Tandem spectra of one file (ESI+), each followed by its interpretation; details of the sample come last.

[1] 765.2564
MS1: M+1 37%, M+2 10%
strong (>30%): 603.204 [C28H36NaO13+ loss of C6H10O5] 765.258 [precursor]
medium (5-30%): 185.042 [C6H10NaO5+] 441.152 [C22H26NaO8+] 602.193 604.207
weak (<5%): 67.020 67.023 85.024 85.029 309.095 339.106 439.137 449.139 545.739 587.176 601.186 603.303
-> Putatively Eleutheroside E (C34H46O18, [M+Na]+): COc1cc(C2OCC3C(c4cc(OC)c(OC5OC(CO)C(O)C(O)C5O)c(OC)c4)OCC23)cc(OC)c1OC1OC(CO)C(O)C(O)C1O Isomers are not excluded. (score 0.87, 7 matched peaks). Eluted at 310 s. Collision energy 60.

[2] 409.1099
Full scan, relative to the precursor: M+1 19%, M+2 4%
strong (>30%): 203.052 [C6H12NaO6+] 219.063 [C10H12NaO4+ loss of C7H10O6] 409.110 [precursor]
medium (5-30%): 171.026 [C5H8NaO5+] 229.120 [C13H18NaO2+ loss of C4H4O8] 261.073 [C12H14NaO5+ loss of C5H8O5]
weak (<5%): 195.026 213.037 315.084 317.099 391.100
-> Ion C17H22NaO10+, likely [M+Na]+ of C17H22O10; structure open. (p = 0.97). Eluted at 311 s. Collision energy 60.

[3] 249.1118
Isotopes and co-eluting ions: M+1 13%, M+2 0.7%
strong (>30%): 91.054 [C7H7+ loss of C7H10O4] 115.054 [C9H7+ loss of C5H10O4] 116.062 [C9H8+•] 128.062 [C10H8+•] 129.070 [C10H9+ loss of C4H8O4] 141.070 [C11H9+ loss of C3H8O4] 144.057 [C10H8O+•] 159.080 [C11H11O+ loss of C3H6O3] 187.075 [C12H11O2+ loss of C2H6O2] 249.112 [precursor]
medium (5-30%): 131.085 [C10H11+ loss of C4H6O4] 145.065 [C10H9O+ loss of C4H8O3] 155.060 157.065 [C11H9O+ loss of C3H8O3] 161.060 [C10H9O2+ loss of C4H8O2] 170.073 [C12H10O+•] 189.091 [C12H13O2+ loss of C2H4O2] 204.078 [C12H12O3+•]
-> The ion is C14H17O4+. (p = 1.00). Eluted at 311 s. Collision energy 60.

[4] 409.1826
strong (>30%): 203.052 [C6H12NaO6+] 219.063 [C10H12NaO4+ loss of C9H18O4] 409.183 [precursor]
medium (5-30%): 229.120 [C13H18NaO2+ loss of C6H12O6] 261.073 [C12H14NaO5+ loss of C7H16O3]
weak (<5%): 171.026 [C5H8NaO5+] 204.056 220.066 391.099
-> Ion C19H30NaO8+, likely [M+Na]+ of C19H30O8; structure open. (p = 0.94). Eluted at 312 s. Collision energy 60.

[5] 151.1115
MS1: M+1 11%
strong (>30%): 67.054 [C5H7+ loss of C5H8O] 79.054 [C6H7+ loss of C4H8O] 81.070 [C6H9+ loss of C4H6O] 91.054 [C7H7+ loss of C3H8O] 104.963 109.065 [C7H9O+ loss of C3H6] 109.101 [C8H13+ loss of C2H2O]
medium (5-30%): 56.942 86.993 94.041 [C6H6O+•] 95.049 [C6H7O+ loss of C4H8] 105.003 105.070 [C8H9+ loss of C2H6O] 107.085 [C8H11+ loss of C2H4O] 119.019 123.080 [C8H11O+ loss of C2H4] 123.117 [C9H15+ loss of CO] 151.112 [precursor]
-> The ion is C10H15O+. (p = 1.00). Eluted at 312 s. Collision energy 60.

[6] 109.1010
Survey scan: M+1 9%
strong (>30%): 67.054 [C5H7+ loss of C3H6] 81.070 [C6H9+ loss of C2H4] 94.041 109.101 [precursor]
medium (5-30%): 55.054 [C4H7+ loss of C4H6] 65.038 [C5H5+ loss of C3H8] 69.070 [C5H9+ loss of C3H4] 79.054 [C6H7+ loss of C2H6] 81.033 91.054 107.049
weak (<5%): 53.039 [C4H5+ loss of C4H8] 66.046 80.062 105.045 107.086
-> The ion is C8H13+. (p = 1.00). Eluted at 313 s. Collision energy 60.

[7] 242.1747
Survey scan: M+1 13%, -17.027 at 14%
strong (>30%): 55.935 79.054 [C6H7+ loss of C7H17NO3] 91.054 [C7H7+ loss of C6H17NO3] 105.070 [C8H9+ loss of C5H15NO3] 107.086 [C8H11+ loss of C5H13NO3] 133.102 [C10H13+ loss of C3H11NO3] 169.933 172.952 179.107 [C11H15O2+ loss of C2H9NO] 197.117 [C11H17O3+ loss of C2H7N]
medium (5-30%): 55.055 [C4H7+ loss of C9H17NO3] 65.986 67.054 [C5H7+ loss of C8H17NO3] 93.069 [C7H9+ loss of C6H15NO3] 96.937
-> Ion C13H24NO3+, likely [M+NH4]+ of C13H20O3; structure open. (p = 0.87). Eluted at 314 s. Collision energy 60.

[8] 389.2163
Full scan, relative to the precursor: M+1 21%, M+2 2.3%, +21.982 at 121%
strong (>30%): 79.054 [C6H7+] 81.070 [C6H9+] 91.054 [C7H7+] 93.070 [C7H9+] 95.085 [C7H11+] 99.080 [C6H11O+] 105.070 [C8H9+] 107.085 [C8H11+] 121.065 [C8H9O+] 121.101 [C9H13+] 123.080 [C8H11O+] 133.101 [C10H13+] 149.096 [C10H13O+] 151.112 [C10H15O+] 163.148 [C12H19+] 191.143 [C13H19O+ loss of C6H14O7] 209.154 [C13H21O2+ loss of C6H12O6]
medium (5-30%): 173.132 [C13H17+]
-> Ion C19H33O8+, likely [M+H]+ of C19H32O8; structure open. Class: Fatty Acyls. (p = 0.96). Eluted at 315 s. Collision energy 60.

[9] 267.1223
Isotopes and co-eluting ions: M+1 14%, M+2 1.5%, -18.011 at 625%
strong (>30%): 115.054 [C9H7+ loss of C5H12O5] 128.062 [C10H8+•] 129.070 [C10H9+ loss of C4H10O5] 141.070 [C11H9+ loss of C3H10O5] 159.080 [C11H11O+ loss of C3H8O4] 249.112 [C14H17O4+ loss of H2O]
medium (5-30%): 91.054 [C7H7+ loss of C7H12O5] 116.062 [C9H8+•] 117.070 [C9H9+ loss of C5H10O5] 131.085 [C10H11+ loss of C4H8O5] 144.057 [C10H8O+•] 145.065 [C10H9O+ loss of C4H10O4] 155.060 157.065 [C11H9O+ loss of C3H10O4] 161.059 [C10H9O2+ loss of C4H10O3] 170.072 [C12H10O+•] 187.075 [C12H11O2+ loss of C2H8O3] 204.078 [C12H12O3+•]
-> Ion C14H19O5+, likely [M+H]+ of C14H18O5; structure open. (p = 0.96). Eluted at 316 s. Collision energy 60.

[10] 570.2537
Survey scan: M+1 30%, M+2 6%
strong (>30%): 249.112 [C14H17O4+]
medium (5-30%): 91.054 [C7H7+] 115.054 [C9H7+] 116.062 128.062 [C10H8+•] 129.070 [C10H9+] 131.085 [C10H11+] 141.070 [C11H9+] 144.057 157.065 [C11H9O+] 159.080 [C11H11O+] 187.075 [C12H11O2+] 204.078 250.115
weak (<5%): 117.070 [C9H9+] 145.065 [C10H9O+] 171.080 [C12H11O+] 189.091 [C12H13O2+]
-> Ion C27H40NO12+, likely [M+NH4]+ of C27H36O12; structure open. Class: Lignan glycosides. (p = 0.98). Eluted at 316 s. Collision energy 60.
Structure candidates for C27H36O12 [M+NH4]+, most likely first: Lyoniside, COc1cc(C2c3c(cc(OC)c(O)c3OC)CC(CO)C2COC2OCC(O)C(O)C2O)cc(OC)c1O: 23%; COc1cc(C2c3c(cc(OC)c(O)c3OC)CC(COC3OCC(O)C(O)C3O)C2CO)cc(OC)c1O (in silico): 6%; not listed: 71%

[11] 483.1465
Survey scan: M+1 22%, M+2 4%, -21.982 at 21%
strong (>30%): 483.146 [precursor]
medium (5-30%): 343.099 [C13H20NaO9+ loss of C7H8O3]
weak (<5%): 71.049 [C4H7O+] 81.033 [C5H5O+] 91.054 [C7H7+] 93.070 [C7H9+] 137.060 [C8H9O2+] 145.086 [C7H13O3+] 149.095 [C10H13O+] 161.059 [C10H9O2+] 162.029 [C7H7NaO3+•] 169.047 [C6H10NaO4+] 199.057 [C7H12NaO5+] 292.002 327.104 367.103 [C17H19O9+ loss of C3H9NaO3] 383.188 423.125 [C18H24NaO10+ loss of C2H4O2]
-> Ion C20H28NaO12+, likely [M+Na]+ of C20H28O12; structure open. (p = 0.95). Eluted at 317 s. Collision energy 60.

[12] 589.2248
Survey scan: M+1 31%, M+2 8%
strong (>30%): 589.225 [precursor]
medium (5-30%): 443.167 [C22H28NaO8+ loss of C6H10O4]
weak (<5%): 70.072 99.934 113.859 139.039 [C7H7O3+] 153.018 [C7H5O4+] 226.107 259.951 266.197 275.880 292.177 397.124 [C20H22NaO7+ loss of C8H16O5] 398.338 574.199
-> Ion C28H38NaO12+, likely [M+Na]+ of C28H38O12; structure open. (p = 0.96). Eluted at 317 s. Collision energy 60.

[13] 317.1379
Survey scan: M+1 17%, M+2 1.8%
strong (>30%): 91.054 [C7H7+] 137.060 [C8H9O2+ loss of C10H12O3] 147.044 [C9H7O2+ loss of C9H14O3] 151.075 [C9H11O2+ loss of C9H10O3] 165.070 [C13H9+ loss of C5H12O5]
medium (5-30%): 94.041 [C6H6O+•] 121.065 [C8H9O+ loss of C10H12O4] 122.036 [C7H6O2+•] 123.044 [C7H7O2+ loss of C11H14O3] 128.062 [C10H8+•] 129.070 [C10H9+ loss of C8H12O5] 149.060 [C9H9O2+ loss of C9H12O3] 152.062 [C12H8+•] 153.070 [C12H9+ loss of C6H12O5] 175.075 [C11H11O2+ loss of C7H10O3] 178.078 [C14H10+•] 181.065 [C13H9O+ loss of C5H12O4] 271.096 [C16H15O4+ loss of C2H6O]
-> The ion is C18H21O5+. (p = 1.00). Eluted at 318 s. Collision energy 60.

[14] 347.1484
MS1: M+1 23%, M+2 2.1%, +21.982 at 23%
strong (>30%): 79.054 [C6H7+] 91.054 [C7H7+] 95.049 [C6H7O+] 105.045 107.049 [C7H7O+] 123.044 [C7H7O2+] 128.062 [C10H8+•] 129.070 [C10H9+] 137.060 [C8H9O2+] 147.044 [C9H7O2+] 149.060 [C9H9O2+ loss of C10H14O4] 152.062 [C12H8+•] 165.069 [C13H9+ loss of C6H14O6] 167.070 [C9H11O3+ loss of C10H12O3] 175.075 [C11H11O2+ loss of C8H12O4] 181.086 [C10H13O3+ loss of C9H10O3]
medium (5-30%): 103.054 [C8H7+] 121.065 [C8H9O+]
-> Ion C19H23O6+, likely [M+H]+ of C19H22O6; structure open. (p = 0.95). Eluted at 318 s. Collision energy 60.
Structure candidates for C19H22O6 [M+H]+, most likely first: Cedrusin, COc1cc(C2Oc3c(O)cc(CCCO)cc3C2CO)ccc1O: 14%; COc1cc(C2Oc3cc(CCCO)ccc3OC2CO)ccc1O: 10%; not listed: 76%

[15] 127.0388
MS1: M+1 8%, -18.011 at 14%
strong (>30%): 69.033 [C4H5O+ loss of C2H2O2] 81.033 [C5H5O+ loss of CH2O2] 109.028 [C6H5O2+ loss of H2O] 127.039 [precursor]
medium (5-30%): 53.039 [C4H5+ loss of C2H2O3] 55.018 67.054 71.049 [C4H7O+ loss of C2O2] 81.070 85.065 97.029 [C5H5O2+ loss of CH2O] 99.044 [C5H7O2+ loss of CO] 113.019
weak (<5%): 62.929 79.054 85.028 [C4H5O2+ loss of C2H2O] 99.003 109.101
-> Level 3: related to the [M+H-H2O]+ ion of 3,4-dihydroxyphenylglycol, OCC(O)c1ccc(O)c(O)c1, with -C2H2 (-26.0157 Da). (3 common, 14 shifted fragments) That gives C6H7O3+. Treat the relationship as a lead only. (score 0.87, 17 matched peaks). Eluted at 319 s. Collision energy 60.

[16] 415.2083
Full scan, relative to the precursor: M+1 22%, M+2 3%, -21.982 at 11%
strong (>30%): 219.099 [C11H16NaO3+ loss of C11H16O3]
medium (5-30%): 220.103
weak (<5%): 237.109
-> The ion is C22H32NaO6+. Class: Pyrans. (p = 0.98). Eluted at 319 s. Collision energy 60.

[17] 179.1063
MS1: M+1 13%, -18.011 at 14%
strong (>30%): 91.054 [C7H7+ loss of C4H8O2] 105.070 [C8H9+ loss of C3H6O2] 133.101 [C10H13+ loss of CH2O2] 179.106 [precursor]
medium (5-30%): 65.038 [C5H5+ loss of C6H10O2] 67.054 [C5H7+ loss of C6H8O2] 79.054 [C6H7+ loss of C5H8O2] 81.070 [C6H9+ loss of C5H6O2] 93.070 [C7H9+ loss of C4H6O2] 95.049 [C6H7O+ loss of C5H8O] 105.045 107.085 [C8H11+ loss of C3H4O2] 117.070 [C9H9+ loss of C2H6O2] 119.049 [C8H7O+ loss of C3H8O] 119.085 [C9H11+ loss of C2H4O2] 147.044 161.096 [C11H13O+ loss of H2O]
weak (<5%): 123.044 [C7H7O2+ loss of C4H8]
-> The ion is C11H15O2+. (p = 1.00). Eluted at 319 s. Collision energy 60.

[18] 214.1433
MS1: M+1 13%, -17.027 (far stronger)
strong (>30%): 95.049 [C6H7O+ loss of C5H13NO2] 105.045 107.085 [C8H11+ loss of C3H9NO3] 133.101 [C10H13+ loss of CH7NO3] 179.106 [C11H15O2+ loss of H2O + NH3] 197.117 [C11H17O3+ loss of NH3]
medium (5-30%): 77.039 [C6H5+ loss of C5H15NO3] 79.054 [C6H7+ loss of C5H13NO3] 81.070 [C6H9+ loss of C5H11NO3] 91.054 [C7H7+ loss of C4H13NO3] 93.070 [C7H9+ loss of C4H11NO3] 105.070 [C8H9+ loss of C3H11NO3] 119.086 [C9H11+ loss of C2H9NO3] 135.117 [C10H15+ loss of CH5NO3] 141.000 158.027 161.096 [C11H13O+ loss of 2 H2O + NH3]
weak (<5%): 67.054 [C5H7+ loss of C6H13NO3]
-> Ion C11H20NO3+, likely [M+NH4]+ of C11H16O3; structure open. (p = 0.94). Eluted at 321 s. Collision energy 60.
Structure candidates for C11H16O3 [M+NH4]+, most likely first: Loliolide, CC1(C)CC(O)CC2(C)OC(=O)C=C12: 46%; 8-hydroxy-5,5-dimethyl-4-oxatricyclo[5.2.1.02,6]decan-3-one, CC1(C)OC(=O)C2C3CC(O)C(C3)C21: 12%; not listed: 42%

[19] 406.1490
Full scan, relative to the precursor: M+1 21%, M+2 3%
strong (>30%): 106.029 [C6H4NO+] 124.039 [C6H6NO2+]
medium (5-30%): 78.034 [C5H4N+] 80.049 [C5H6N+] 96.044 [C5H6NO+] 103.054 [C8H7+] 121.065 [C8H9O+] 250.071 [C12H12NO5+ loss of C8H12O3] 268.081 [C12H14NO6+ loss of C8H10O2]
weak (<5%): 69.033 81.033 [C5H5O+] 85.028 91.054 [C7H7+] 93.070 95.049 105.045 109.028 [C6H5O2+] 127.039
-> The ion is C20H24NO8+. Class: Organooxygen compounds. (p = 0.96). Eluted at 322 s. Collision energy 60.

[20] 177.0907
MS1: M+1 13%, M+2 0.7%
strong (>30%): 91.054 [C7H7+ loss of C4H6O2] 115.054 [C9H7+ loss of C2H6O2] 117.070 [C9H9+ loss of C2H4O2] 145.065 [C10H9O+ loss of CH4O] 177.091 [precursor]
medium (5-30%): 84.960
weak (<5%): 56.965 89.038 100.958 116.062 118.967 147.044 155.060
-> The ion is C11H13O2+. (p = 1.00). Eluted at 322 s. Collision energy 60.

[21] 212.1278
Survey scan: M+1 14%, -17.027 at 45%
strong (>30%): 137.060 [C8H9O2+ loss of C3H9NO]
medium (5-30%): 94.041 [C6H6O+•] 122.036 [C7H6O2+•]
weak (<5%): 66.046
-> The ion is C11H18NO3+. (p = 0.99). Eluted at 322 s. Collision energy 60.

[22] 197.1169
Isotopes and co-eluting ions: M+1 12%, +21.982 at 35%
strong (>30%): 91.054 [C7H7+ loss of C4H10O3] 93.070 [C7H9+ loss of C4H8O3] 105.070 [C8H9+ loss of C3H8O3] 107.085 [C8H11+ loss of C3H6O3] 133.101 [C10H13+ loss of CH2O2 + H2O] 135.117 [C10H15+ loss of CH2O3] 161.096 [C11H13O+ loss of 2 H2O] 179.106 [C11H15O2+ loss of H2O] 197.117 [precursor]
medium (5-30%): 65.039 67.054 79.054 [C6H7+ loss of C5H10O3] 81.070 [C6H9+ loss of C5H8O3] 95.049 [C6H7O+ loss of C5H10O2] 105.045 109.065 [C7H9O+ loss of C4H8O2] 119.085 [C9H11+ loss of C2H6O3] 131.085 [C10H11+ loss of CH6O3]
-> Neutral formula C11H16O3 ([M+H]+); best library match Loliolide, SMILES CC1(C)CC(O)CC2(C)OC(=O)C=C12. May be an in-source fragment of scan 18. Eluted at 322 s. Collision energy 60.

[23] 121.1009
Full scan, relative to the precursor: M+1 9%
strong (>30%): 79.054 [C6H7+ loss of C3H6] 91.054 [C7H7+ loss of C2H6] 93.070 [C7H9+ loss of C2H4] 105.070 [C8H9+ loss of CH4] 121.101 [precursor]
medium (5-30%): 77.038 [C6H5+ loss of C3H8] 84.960 95.049 103.054 105.045 106.078 119.085
weak (<5%): 56.965 65.038 81.070 [C6H9+ loss of C3H4] 88.952
-> The ion is C9H13+. Class: Benzene and substituted derivatives. (p = 1.00). Eluted at 322 s. Collision energy 60.

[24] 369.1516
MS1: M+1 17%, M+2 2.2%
strong (>30%): 207.099 [C10H16NaO3+ loss of C6H10O5]
medium (5-30%): 185.042 [C6H10NaO5+ loss of C10H16O3] 369.152 [precursor]
weak (<5%): 208.102
-> Ion C16H26NaO8+, likely [M+Na]+ of C16H26O8; structure open. (p = 1.00). Eluted at 323 s. Collision energy 60.

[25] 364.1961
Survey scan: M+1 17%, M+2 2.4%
strong (>30%): 79.054 [C6H7+] 81.070 [C6H9+] 121.101 [C9H13+]
medium (5-30%): 59.049 [C3H7O+] 67.054 [C5H7+] 69.033 [C4H5O+] 85.028 [C4H5O2+] 91.054 [C7H7+] 93.070 [C7H9+] 95.085 [C7H11+] 105.045 105.070 [C8H9+] 107.085 [C8H11+] 123.117 [C9H15+] 125.060 [C7H9O2+] 139.112 [C9H15O+] 149.096 [C10H13O+] 167.107 [C10H15O2+ loss of C6H15NO6]
-> C16H26O8, [M+NH4]+: [(2S,3R,4S,5S,6R)-3,4,5-trihydroxy-6-(hydroxymethyl)oxan-2-yl] (2E,6E)-8-hydroxy-2,6-dimethylocta-2,6-dienoate or an isomer (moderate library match). OCC1OC(OC(=O)C(C)=CCCC(C)=CCO)C(O)C(O)C1O. Eluted at 323 s. Collision energy 60.

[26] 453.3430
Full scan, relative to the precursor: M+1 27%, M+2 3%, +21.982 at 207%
strong (>30%): 69.070 [C5H9+] 96.081 [C6H10N+] 114.091 [C6H12NO+] 435.333 [C24H43N4O3+ loss of H2O] 453.343 [precursor]
medium (5-30%): 79.054 [C6H7+] 113.107 [C6H13N2+] 209.165 [C12H21N2O+] 228.159 [C12H22NO3+] 322.249 [C18H32N3O2+ loss of C6H13NO2] 436.336
weak (<5%): 55.054 97.065 [C6H9O+] 115.095 226.191 [C12H24N3O+] 227.175 [C12H23N2O2+] 339.275 340.259
-> The ion is C24H45N4O4+. Class: Lactams. (p = 0.99). Eluted at 323 s. Collision energy 60.

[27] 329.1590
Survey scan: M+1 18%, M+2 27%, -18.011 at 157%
strong (>30%): 79.054 [C6H7+] 81.070 [C6H9+] 93.070 [C7H9+] 105.070 [C8H9+] 121.101 [C9H13+]
medium (5-30%): 67.054 69.033 81.033 [C5H5O+] 85.028 [C4H5O2+] 91.054 [C7H7+] 95.049 [C6H7O+] 95.085 [C7H11+] 105.045 107.085 [C8H11+] 119.086 [C9H11+] 123.117 149.096 [C10H13O+ loss of C6H12O6] 167.107 [C10H15O2+ loss of C6H10O5]
-> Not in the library, but it fragments like [(2S,3R,4S,5S,6R)-3,4,5-trihydroxy-6-(hydroxymethyl)oxan-2-yl] (2E,6E)-8-hydroxy-2,6-dimethylocta-2,6-dienoate (CC(=CCO)CCC=C(C)C(=O)OC1OC(CO)C(O)C(O)C1O) offset by -18.0106 = -H2O. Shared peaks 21, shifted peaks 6. That gives C16H25O7+. The link is tentative. Eluted at 323 s. Collision energy 60.

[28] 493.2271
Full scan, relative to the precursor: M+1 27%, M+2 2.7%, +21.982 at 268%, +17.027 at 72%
strong (>30%): 93.070 [C7H9+] 121.101 [C9H13+]
medium (5-30%): 69.033 [C4H5O+] 79.054 [C6H7+] 81.070 [C6H9+] 85.028 [C4H5O2+] 91.054 [C7H7+] 95.049 [C6H7O+] 95.085 [C7H11+] 103.054 [C8H7+] 105.045 105.070 [C8H9+] 107.086 [C8H11+] 123.117 [C9H15+] 133.077 139.112 [C9H15O+] 149.096 [C10H13O+] 167.107 [C10H15O2+]
-> Ion formula probably C22H37O12+. (p = 0.80). Eluted at 324 s. Collision energy 60.

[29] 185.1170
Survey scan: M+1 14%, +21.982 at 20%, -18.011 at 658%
strong (>30%): 79.054 [C6H7+ loss of C4H10O3] 81.070 [C6H9+ loss of C4H8O3] 93.070 [C7H9+ loss of C3H8O3] 121.101 [C9H13+ loss of CH2O2 + H2O]
medium (5-30%): 67.054 [C5H7+ loss of C5H10O3] 71.049 [C4H7O+ loss of C6H10O2] 91.054 [C7H7+ loss of C3H10O3] 95.049 [C6H7O+ loss of C4H10O2] 95.085 [C7H11+ loss of C3H6O3] 97.065 [C6H9O+ loss of C4H8O2] 105.045 105.070 [C8H9+ loss of C2H8O3] 116.972 117.980 123.117 [C9H15+ loss of CH2O3] 125.059 [C7H9O2+ loss of C3H8O] 139.112 [C9H15O+ loss of CH2O2] 167.107 [C10H15O2+ loss of H2O]
-> Ion C10H17O3+, likely [M+H]+ of C10H16O3; structure open. (p = 0.91). Eluted at 325 s. Collision energy 60.

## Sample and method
Species: Quercus ilex
Instrument: Thermo Q Exactive Orbitrap
Material: leaf
Method: positive mode
Time: day 12
Treatment: control (watered, not inoculated)
Sample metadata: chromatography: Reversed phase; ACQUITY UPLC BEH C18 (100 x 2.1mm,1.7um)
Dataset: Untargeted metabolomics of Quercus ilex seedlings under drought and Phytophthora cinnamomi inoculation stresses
